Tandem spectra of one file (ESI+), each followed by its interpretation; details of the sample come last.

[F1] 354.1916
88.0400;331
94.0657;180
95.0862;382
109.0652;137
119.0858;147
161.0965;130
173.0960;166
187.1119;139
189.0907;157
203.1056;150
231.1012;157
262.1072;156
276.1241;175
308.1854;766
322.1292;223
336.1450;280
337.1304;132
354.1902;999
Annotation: Ion formula C18H28NO6+; adduct and structure open. RT = 308 s.
Peak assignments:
354.1902 precursor
308.1854 C17H26NO4+
276.1241 C15H18NO4+
189.0907 C12H13O2+
187.1119 C13H15O+
173.0960 C12H13O+
161.0965 C11H13O+
119.0858 C9H11+
109.0652 C7H9O+
95.0862 C7H11+
94.0657 C6H8N+
88.0400 C3H6NO2+

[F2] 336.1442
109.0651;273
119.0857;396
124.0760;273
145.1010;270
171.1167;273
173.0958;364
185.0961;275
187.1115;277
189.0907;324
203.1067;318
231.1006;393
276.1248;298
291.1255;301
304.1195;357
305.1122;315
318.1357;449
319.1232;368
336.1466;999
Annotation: Ion formula C17H22NO6+; adduct and structure open. RT = 310 s.
Peak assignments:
336.1466 precursor
318.1357 C17H20NO5+
304.1195 C16H18NO5+
276.1248 C15H18NO4+
203.1067 C13H15O2+
189.0907 C12H13O2+
187.1115 C13H15O+
185.0961 C13H13O+
173.0958 C12H13O+
171.1167 C13H15+
145.1010 C11H13+
119.0857 C9H11+
109.0651 C7H9O+

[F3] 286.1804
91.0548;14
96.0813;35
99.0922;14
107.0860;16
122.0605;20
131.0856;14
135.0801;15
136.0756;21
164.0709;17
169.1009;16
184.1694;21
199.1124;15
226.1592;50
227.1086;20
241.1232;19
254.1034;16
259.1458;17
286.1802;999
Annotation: Ion formula C18H24NO2+; adduct and structure open. RT = 312 s.
Peak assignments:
286.1802 precursor
241.1232 C16H17O2+
226.1592 C16H20N+
199.1124 C14H15O+
169.1009 C13H13+
164.0709 C9H10NO2+
136.0756 C8H10NO+
135.0801 C9H11O+
131.0856 C10H11+
122.0605 C7H8NO+
107.0860 C8H11+
96.0813 C6H10N+
91.0548 C7H7+

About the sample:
Listed for the study as a whole: Synechococcus, environmental samples
Mass spectrometer: Q Exactive
Sample metadata: method: Pos mode, MS2
Project: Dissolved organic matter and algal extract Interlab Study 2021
